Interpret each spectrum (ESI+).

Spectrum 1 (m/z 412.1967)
• 215.107 / 15 (C14H15O2+)
• 227.107 / 16
• 229.122 / 16 (C15H17O2+)
• 241.122 / 17
• 243.101 / 16
• 257.118 / 19
• 267.139 / 17 (C18H19O2+)
• 271.133 / 23 (C17H19O3+)
• 285.113 / 26 (C17H17O4+)
• 285.149 / 27 (C18H21O3+)
• 295.133 / 15 (C19H19O3+)
• 299.128 / 19 (C18H19O4+)
• 303.123 / 20 (C17H19O5+)
• 303.159 / 16 (C18H23O4+)
• 313.107 / 23 (C18H17O5+)
• 313.144 / 44 (C19H21O4+)
• 317.139 / 21 (C18H21O5+)
• 331.117 / 44 (C18H19O6+)
• 331.155 / 55 (C19H23O5+)
• 341.139 / 30 (C20H21O5+)
• 349.128 / 44 (C18H21O7+)
• 349.165 / 29 (C19H25O6+)
• 359.112 / 34
• 359.149 / 70 (C20H23O6+)
• 377.122 / 70
• 377.160 / 100 (C20H25O7+)
• 395.133 / 57
• 395.172 / 51
Annotation: Likely formula C20H26O8 ([M+NH4]+, ion C20H30NO8+). It comes off at 4.7 min.

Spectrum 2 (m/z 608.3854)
• 87.044 / 14 (C4H7O2+)
• 89.060 / 100 (C4H9O2+)
• 131.070 / 5
• 133.086 / 69 (C6H13O3+)
• 174.113 / 10
• 177.112 / 20 (C8H17O4+)
• 230.176 / 14
• 591.357 / 7
Annotation: Formula C26H54O14, ion [M+NH4]+. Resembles HO-PEG13-OH (OCCOCCOCCOCCOCCOCCOCCOCCOCCOCCOCCOCCOCCO) but not peak for peak; possibly an isomer. It comes off at 4.7 min.

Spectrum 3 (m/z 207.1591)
• 81.070 / 4 (C6H9+)
• 105.070 / 7 (C8H9+)
• 107.086 / 5 (C8H11+)
• 117.091 / 8 (C6H13O2+)
• 119.086 / 10 (C9H11+)
• 123.080 / 4 (C8H11O+)
• 131.107 / 100 (C7H15O2+)
• 133.101 / 7
• 147.081 / 11
• 147.117 / 8
• 149.096 / 7
• 161.060 / 4
• 161.096 / 13
• 161.133 / 4
• 165.091 / 5
• 189.054 / 6
• 189.090 / 8
• 189.127 / 6
Annotation: Likely formula C10H22O4 ([M+H]+, ion C10H23O4+). Class: Organooxygen compounds. It comes off at 4.8 min.

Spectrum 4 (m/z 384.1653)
• 213.127 / 12 (C15H17O+)
• 215.107 / 16 (C14H15O2+)
• 229.122 / 18 (C15H17O2+)
• 243.101 / 12 (C15H15O3+)
• 243.138 / 18 (C16H19O2+)
• 257.118 / 26 (C16H17O3+)
• 257.154 / 14 (C17H21O2+)
• 259.133 / 14 (C16H19O3+)
• 261.113 / 14 (C15H17O4+)
• 271.133 / 12 (C17H19O3+)
• 275.128 / 27 (C16H19O4+)
• 285.113 / 26 (C17H17O4+)
• 285.149 / 26
• 289.108 / 15 (C16H17O5+)
• 289.144 / 12 (C17H21O4+)
• 303.123 / 53 (C17H19O5+)
• 303.159 / 32
• 313.107 / 14 (C18H17O5+)
• 313.144 / 17
• 321.134 / 47 (C17H21O6+)
• 321.170 / 12
• 331.118 / 46 (C18H19O6+)
• 331.155 / 45
• 349.128 / 100 (C18H21O7+)
• 349.166 / 54
• 367.139 / 73 (C18H23O8+)
• 367.177 / 27
• 384.167 / 19 (C18H26NO8+ precursor)
Annotation: Likely formula C18H22O8 ([M+NH4]+, ion C18H26NO8+). It comes off at 4.7 min.

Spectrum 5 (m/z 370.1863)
• 89.060 / 48 (C4H9O2+)
• 103.039 / 14 (C4H7O3+)
• 133.086 / 56 (C6H13O3+)
• 187.112 / 13 (C13H15O+)
• 215.107 / 15
• 229.122 / 23 (C15H17O2+)
• 239.149 / 21 (C10H23O6+)
• 243.102 / 15 (C15H15O3+)
• 243.138 / 24 (C16H19O2+)
• 257.118 / 13 (C16H17O3+)
• 261.113 / 21 (C15H17O4+)
• 271.133 / 37 (C17H19O3+)
• 272.259 / 67
• 275.128 / 17 (C16H19O4+)
• 289.108 / 25 (C16H17O5+)
• 289.144 / 50 (C17H21O4+)
• 299.128 / 25 (C18H19O4+)
• 307.118 / 34 (C16H19O6+)
• 307.155 / 24 (C17H23O5+)
• 317.102 / 24
• 317.139 / 69 (C18H21O5+)
• 317.175 / 14
• 335.113 / 54
• 335.150 / 100 (C18H23O6+)
• 352.140 / 13
• 353.123 / 46
• 353.160 / 65 (C18H25O7+)
• 370.191 / 24
Annotation: Likely formula C18H24O7 ([M+NH4]+, ion C18H28NO7+). It comes off at 4.6 min.

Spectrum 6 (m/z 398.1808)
• 215.107 / 17 (C14H15O2+)
• 229.122 / 18 (C15H17O2+)
• 239.107 / 13 (C16H15O2+)
• 243.138 / 15 (C16H19O2+)
• 257.117 / 21 (C16H17O3+)
• 271.133 / 25 (C17H19O3+)
• 273.148 / 13 (C17H21O3+)
• 275.128 / 15 (C16H19O4+)
• 289.144 / 19 (C17H21O4+)
• 299.128 / 40 (C18H19O4+)
• 299.164 / 15
• 303.123 / 18 (C17H19O5+)
• 317.102 / 16 (C17H17O6+)
• 317.138 / 55 (C18H21O5+)
• 317.175 / 14
• 321.134 / 13 (C17H21O6+)
• 327.123 / 22 (C19H19O5+)
• 327.160 / 15
• 335.112 / 15 (C17H19O7+)
• 335.150 / 38 (C18H23O6+)
• 345.134 / 62 (C19H21O6+)
• 345.171 / 27
• 363.106 / 23
• 363.144 / 100 (C19H23O7+)
• 363.182 / 25
• 381.116 / 16
• 381.155 / 70 (C19H25O8+)
• 398.182 / 19 (C19H28NO8+ precursor)
Annotation: Likely formula C19H24O8 ([M+NH4]+, ion C19H28NO8+). It comes off at 4.7 min.

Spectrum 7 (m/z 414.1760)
• 89.060 / 22 (C4H9O2+)
• 99.044 / 24 (C5H7O2+)
• 115.076 / 73 (C6H11O2+)
• 133.086 / 19 (C6H13O3+)
• 227.107 / 16 (C15H15O2+)
• 241.123 / 17 (C16H17O2+)
• 245.118 / 18 (C15H17O3+)
• 269.118 / 19 (C17H17O3+)
• 271.133 / 16 (C17H19O3+)
• 273.113 / 22 (C16H17O4+)
• 287.128 / 33 (C17H19O4+)
• 291.123 / 17 (C16H19O5+)
• 301.107 / 19 (C17H17O5+)
• 305.138 / 24 (C17H21O5+)
• 315.123 / 41 (C18H19O5+)
• 315.159 / 28
• 319.118 / 23 (C17H19O6+)
• 333.134 / 67 (C18H21O6+)
• 333.171 / 28
• 337.128 / 17 (C17H21O7+)
• 343.118 / 25 (C19H19O6+)
• 343.155 / 30
• 351.145 / 46 (C18H23O7+)
• 361.128 / 64 (C19H21O7+)
• 361.166 / 39
• 379.139 / 100 (C19H23O8+)
• 379.177 / 35
• 397.150 / 51 (C19H25O9+)
Annotation: Likely formula C19H24O9 ([M+NH4]+, ion C19H28NO9+). It comes off at 4.6 min.

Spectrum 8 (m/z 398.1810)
• 99.044 / 22 (C5H7O2+)
• 229.122 / 18 (C15H17O2+)
• 243.138 / 14 (C16H19O2+)
• 255.138 / 13 (C17H19O2+)
• 257.118 / 20 (C16H17O3+)
• 271.133 / 28 (C17H19O3+)
• 273.149 / 13 (C17H21O3+)
• 275.129 / 16 (C16H19O4+)
• 289.144 / 20 (C17H21O4+)
• 299.128 / 38 (C18H19O4+)
• 299.164 / 13
• 303.123 / 16 (C17H19O5+)
• 317.102 / 13 (C17H17O6+)
• 317.139 / 59 (C18H21O5+)
• 317.175 / 14
• 321.135 / 14
• 327.123 / 19 (C19H19O5+)
• 327.160 / 15
• 335.113 / 15 (C17H19O7+)
• 335.150 / 41 (C18H23O6+)
• 345.134 / 54 (C19H21O6+)
• 345.171 / 28
• 363.107 / 20
• 363.145 / 100 (C19H23O7+)
• 363.182 / 23
• 381.117 / 14
• 381.156 / 78 (C19H25O8+)
• 398.182 / 19 (C19H28NO8+ precursor)
Annotation: Likely formula C19H24O8 ([M+NH4]+, ion C19H28NO8+). It comes off at 4.8 min.

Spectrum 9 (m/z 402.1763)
• 109.065 / 18 (C7H9O+)
• 215.107 / 20 (C14H15O2+)
• 229.123 / 19 (C15H17O2+)
• 233.117 / 19 (C14H17O3+)
• 247.097 / 16
• 257.117 / 22 (C16H17O3+)
• 261.112 / 23 (C15H17O4+)
• 275.128 / 30 (C16H19O4+)
• 279.123 / 18 (C15H19O5+)
• 285.113 / 18 (C17H17O4+)
• 289.107 / 25 (C16H17O5+)
• 293.139 / 22 (C16H21O5+)
• 303.123 / 44 (C17H19O5+)
• 303.159 / 23
• 307.118 / 27 (C16H19O6+)
• 321.134 / 66 (C17H21O6+)
• 321.170 / 19
• 325.128 / 22 (C16H21O7+)
• 331.118 / 32 (C18H19O6+)
• 331.155 / 23
• 335.113 / 16 (C17H19O7+)
• 339.144 / 51 (C17H23O7+)
• 349.128 / 70 (C18H21O7+)
• 349.165 / 41
• 367.139 / 100 (C18H23O8+)
• 367.177 / 30
• 384.221 / 21
• 385.149 / 40 (C18H25O9+)
Annotation: Likely formula C18H24O9 ([M+NH4]+, ion C18H28NO9+). It comes off at 4.8 min.

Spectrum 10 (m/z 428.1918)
• 227.107 / 19 (C15H15O2+)
• 229.123 / 18 (C15H17O2+)
• 241.123 / 19
• 269.117 / 19 (C17H17O3+)
• 273.112 / 18
• 283.133 / 24 (C18H19O3+)
• 285.149 / 20 (C18H21O3+)
• 287.128 / 25 (C17H19O4+)
• 301.107 / 21 (C17H17O5+)
• 301.144 / 33 (C18H21O4+)
• 311.128 / 25 (C19H19O4+)
• 315.123 / 24 (C18H19O5+)
• 319.154 / 19 (C18H23O5+)
• 329.139 / 53 (C19H21O5+)
• 333.133 / 27 (C18H21O6+)
• 347.112 / 31
• 347.150 / 73 (C19H23O6+)
• 351.144 / 20 (C18H23O7+)
• 357.134 / 32 (C20H21O6+)
• 365.123 / 26 (C18H21O8+)
• 365.160 / 36 (C19H25O7+)
• 375.106 / 20
• 375.144 / 85 (C20H23O7+)
• 375.182 / 17
• 393.116 / 48
• 393.155 / 100 (C20H25O8+)
• 411.125 / 20
• 411.171 / 49
Annotation: Likely formula C20H26O9 ([M+NH4]+, ion C20H30NO9+). It comes off at 4.8 min.

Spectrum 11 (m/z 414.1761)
• 99.044 / 20 (C5H7O2+)
• 227.107 / 17 (C15H15O2+)
• 229.123 / 17 (C15H17O2+)
• 241.122 / 20 (C16H17O2+)
• 243.138 / 18 (C16H19O2+)
• 245.117 / 17 (C15H17O3+)
• 259.133 / 16 (C16H19O3+)
• 271.133 / 17 (C17H19O3+)
• 273.113 / 23 (C16H17O4+)
• 287.128 / 33 (C17H19O4+)
• 291.123 / 20 (C16H19O5+)
• 297.148 / 19
• 301.107 / 21 (C17H17O5+)
• 305.139 / 26 (C17H21O5+)
• 315.123 / 46 (C18H19O5+)
• 315.160 / 32
• 319.118 / 26 (C17H19O6+)
• 333.134 / 73 (C18H21O6+)
• 333.171 / 23
• 337.128 / 22 (C17H21O7+)
• 343.117 / 24 (C19H19O6+)
• 343.155 / 28
• 351.144 / 50 (C18H23O7+)
• 361.128 / 69 (C19H21O7+)
• 361.166 / 44
• 379.139 / 100 (C19H23O8+)
• 379.177 / 41
• 397.148 / 57
Annotation: Likely formula C19H24O9 ([M+NH4]+, ion C19H28NO9+). It comes off at 4.7 min.

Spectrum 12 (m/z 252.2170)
• 79.055 / 5 (C6H7+)
• 81.070 / 6 (C6H9+)
• 99.080 / 9 (C6H11O+)
• 101.060 / 5 (C5H9O2+)
• 107.086 / 13 (C8H11+)
• 115.076 / 5 (C6H11O2+)
• 117.091 / 63 (C6H13O2+)
• 118.094 / 48
• 121.101 / 4 (C9H13+)
• 131.107 / 100 (C7H15O2+)
• 164.107 / 5
• 174.055 / 4
• 175.133 / 7 (C9H19O3+)
• 176.137 / 10
• 189.148 / 5 (C10H21O3+)
• 189.164 / 6
• 192.101 / 8
• 206.082 / 4
• 206.117 / 8
• 207.159 / 85 (C10H23O4+)
• 217.159 / 7
• 220.096 / 6
• 234.077 / 9
• 234.112 / 16
• 234.151 / 6
• 235.059 / 8
• 235.169 / 11
• 252.218 / 7 (C12H30NO4+ precursor)
Annotation: Likely formula C12H26O4 ([M+NH4]+, ion C12H30NO4+). Class: Organooxygen compounds. It comes off at 4.6 min.

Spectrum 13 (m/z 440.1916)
• 253.122 / 18
• 295.133 / 21 (C19H19O3+)
• 297.149 / 19 (C19H21O3+)
• 299.128 / 27 (C18H19O4+)
• 313.107 / 21 (C18H17O5+)
• 313.144 / 34 (C19H21O4+)
• 317.139 / 17 (C18H21O5+)
• 323.128 / 18 (C20H19O4+)
• 327.123 / 16 (C19H19O5+)
• 331.118 / 18 (C18H19O6+)
• 331.155 / 20 (C19H23O5+)
• 341.139 / 47 (C20H21O5+)
• 341.175 / 17
• 345.134 / 23 (C19H21O6+)
• 359.112 / 23
• 359.150 / 65 (C20H23O6+)
• 363.146 / 19
• 369.134 / 31 (C21H21O6+)
• 369.172 / 16
• 377.122 / 23
• 377.161 / 38 (C20H25O7+)
• 387.144 / 70 (C21H23O7+)
• 387.183 / 26
• 405.116 / 30
• 405.155 / 100 (C21H25O8+)
• 423.124 / 20
• 423.170 / 66
• 440.189 / 21 (C21H30NO9+ precursor)
Annotation: Likely formula C21H26O9 ([M+NH4]+, ion C21H30NO9+). It comes off at 4.8 min.

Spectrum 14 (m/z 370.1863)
• 87.044 / 13 (C4H7O2+)
• 89.060 / 19 (C4H9O2+)
• 133.086 / 22 (C6H13O3+)
• 203.107 / 12 (C13H15O2+)
• 215.107 / 15
• 217.123 / 15 (C14H17O2+)
• 229.122 / 21 (C15H17O2+)
• 243.102 / 13 (C15H15O3+)
• 243.138 / 21 (C16H19O2+)
• 245.117 / 13 (C15H17O3+)
• 257.118 / 13 (C16H17O3+)
• 261.112 / 18 (C15H17O4+)
• 271.133 / 33 (C17H19O3+)
• 272.259 / 14
• 275.128 / 18 (C16H19O4+)
• 289.107 / 27 (C16H17O5+)
• 289.144 / 52 (C17H21O4+)
• 299.128 / 17 (C18H19O4+)
• 307.118 / 31 (C16H19O6+)
• 307.154 / 27 (C17H23O5+)
• 317.102 / 21
• 317.139 / 60 (C18H21O5+)
• 317.175 / 13
• 335.112 / 52
• 335.149 / 100 (C18H23O6+)
• 353.123 / 38
• 353.160 / 64 (C18H25O7+)
• 370.189 / 25 (C18H28NO7+ precursor)
Annotation: Likely formula C18H24O7 ([M+NH4]+, ion C18H28NO7+). It comes off at 4.8 min.

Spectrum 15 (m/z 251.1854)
• 99.081 / 6 (C6H11O+)
• 117.091 / 100 (C6H13O2+)
• 175.133 / 15 (C9H19O3+)
• 251.186 / 21 (C12H27O5+ precursor)
Annotation: Likely formula C12H26O5 ([M+H]+, ion C12H27O5+). Class: Organooxygen compounds. It comes off at 4.6 min.
Chance of each structure for C12H26O5 [M+H]+: CC(O)COCC(C)OC(C)COCC(C)O: 0.29 | Tetrapropylene glycol, CC(O)COC(C)COC(C)COC(C)CO: 0.18 | CC(O)COC(C)COCC(C)OCC(C)O: 0.17 | 1-[2-[2-(2-hydroxypropoxy)propoxy]propoxy]propan-2-ol, CC(O)COCC(C)OCC(C)OCC(C)O: 0.09 | 3-[3-[3-(3-hydroxypropoxy)propoxy]propoxy]propan-1-ol, OCCCOCCCOCCCOCCCO: 0.09 | none of these: 0.18

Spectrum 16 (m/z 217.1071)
• 83.049 / 16 (C5H7O+)
• 89.060 / 9 (C4H9O2+)
• 101.060 / 15 (C5H9O2+)
• 111.044 / 57 (C6H7O2+)
• 127.075 / 5 (C7H11O2+)
• 129.055 / 25 (C6H9O3+)
• 155.070 / 100 (C8H11O3+)
• 173.081 / 92 (C8H13O4+)
• 199.096 / 10 (C10H15O4+)
• 217.107 / 69 (C10H17O5+ precursor)
Annotation: Composition C10H17O5+; not identified further. It comes off at 4.7 min.

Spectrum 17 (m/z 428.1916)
• 227.107 / 18 (C15H15O2+)
• 241.123 / 20
• 269.117 / 21 (C17H17O3+)
• 273.113 / 19
• 283.133 / 26 (C18H19O3+)
• 287.128 / 25 (C17H19O4+)
• 301.107 / 20 (C17H17O5+)
• 301.144 / 35 (C18H21O4+)
• 311.128 / 25 (C19H19O4+)
• 315.123 / 23 (C18H19O5+)
• 319.118 / 21 (C17H19O6+)
• 319.155 / 20 (C18H23O5+)
• 329.138 / 53 (C19H21O5+)
• 333.134 / 24 (C18H21O6+)
• 347.112 / 31
• 347.149 / 66 (C19H23O6+)
• 348.217 / 69
• 351.144 / 23 (C18H23O7+)
• 357.133 / 34 (C20H21O6+)
• 365.123 / 32 (C18H21O8+)
• 365.160 / 38 (C19H25O7+)
• 375.106 / 24
• 375.144 / 92 (C20H23O7+)
• 375.182 / 18
• 393.116 / 47
• 393.155 / 100 (C20H25O8+)
• 411.125 / 20
• 411.165 / 55 (C20H27O9+)
Annotation: Composition C20H30NO9+; not identified further. It comes off at 4.7 min.

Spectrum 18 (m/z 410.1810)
• 241.123 / 15 (C16H17O2+)
• 255.139 / 13 (C17H19O2+)
• 267.138 / 11 (C18H19O2+)
• 269.117 / 17 (C17H17O3+)
• 283.133 / 28 (C18H19O3+)
• 285.149 / 13 (C18H21O3+)
• 287.128 / 15 (C17H19O4+)
• 301.144 / 21 (C18H21O4+)
• 311.128 / 32 (C19H19O4+)
• 311.164 / 13
• 313.144 / 13 (C19H21O4+)
• 315.123 / 15 (C18H19O5+)
• 329.102 / 14 (C18H17O6+)
• 329.139 / 62 (C19H21O5+)
• 329.175 / 14
• 333.134 / 13 (C18H21O6+)
• 339.123 / 14 (C20H19O5+)
• 347.111 / 14
• 347.150 / 42 (C19H23O6+)
• 357.133 / 49 (C20H21O6+)
• 357.171 / 21
• 375.106 / 13
• 375.144 / 100 (C20H23O7+)
• 375.182 / 25
• 392.175 / 18
• 393.117 / 12
• 393.155 / 88 (C20H25O8+)
• 410.177 / 28 (C20H28NO8+ precursor)
Annotation: Likely formula C20H24O8 ([M+NH4]+, ion C20H28NO8+). It comes off at 4.8 min.

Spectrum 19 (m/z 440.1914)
• 253.122 / 19
• 269.152 / 16
• 271.133 / 19 (C17H19O3+)
• 295.133 / 23 (C19H19O3+)
• 299.128 / 25 (C18H19O4+)
• 313.107 / 22 (C18H17O5+)
• 313.144 / 38 (C19H21O4+)
• 323.128 / 20 (C20H19O4+)
• 327.123 / 25 (C19H19O5+)
• 331.118 / 19 (C18H19O6+)
• 331.155 / 21 (C19H23O5+)
• 341.102 / 16 (C19H17O6+)
• 341.139 / 50 (C20H21O5+)
• 341.176 / 21
• 345.134 / 23 (C19H21O6+)
• 359.112 / 27 (C19H19O7+)
• 359.150 / 66 (C20H23O6+)
• 363.144 / 21 (C19H23O7+)
• 369.133 / 32 (C21H21O6+)
• 369.171 / 16
• 377.122 / 24
• 377.161 / 42 (C20H25O7+)
• 387.105 / 18
• 387.144 / 74 (C21H23O7+)
• 405.116 / 35
• 405.155 / 100 (C21H25O8+)
• 423.124 / 24
• 423.171 / 62
Annotation: Likely formula C21H26O9 ([M+NH4]+, ion C21H30NO9+). It comes off at 4.7 min.

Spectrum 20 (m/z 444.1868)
• 89.060 / 28 (C4H9O2+)
• 99.044 / 38 (C5H7O2+)
• 127.075 / 36 (C7H11O2+)
• 133.086 / 22 (C6H13O3+)
• 257.118 / 20
• 285.113 / 23 (C17H17O4+)
• 289.107 / 17
• 299.128 / 28 (C18H19O4+)
• 303.123 / 28 (C17H19O5+)
• 317.139 / 34 (C18H21O5+)
• 321.134 / 17 (C17H21O6+)
• 327.122 / 29 (C19H19O5+)
• 327.160 / 18
• 331.118 / 23 (C18H19O6+)
• 335.150 / 18 (C18H23O6+)
• 345.134 / 51 (C19H21O6+)
• 345.171 / 18
• 349.129 / 31 (C18H21O7+)
• 363.106 / 19
• 363.144 / 64 (C19H23O7+)
• 367.139 / 19 (C18H23O8+)
• 373.128 / 36 (C20H21O7+)
• 373.166 / 23
• 381.155 / 33 (C19H25O8+)
• 391.138 / 89
• 391.178 / 19
• 409.150 / 100 (C20H25O9+)
• 427.165 / 33
Annotation: Likely formula C20H26O10 ([M+NH4]+, ion C20H30NO10+). It comes off at 4.7 min.

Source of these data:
Source given for the study: environmental samples
Mass spectrometer: Q Exactive
Study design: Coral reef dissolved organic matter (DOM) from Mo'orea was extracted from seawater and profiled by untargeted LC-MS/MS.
Setting: coral reef, Mo'orea
Material: seawater DOM (PPL extract)
Method: Q Exactive LC-MS/MS, PPL extract
Study: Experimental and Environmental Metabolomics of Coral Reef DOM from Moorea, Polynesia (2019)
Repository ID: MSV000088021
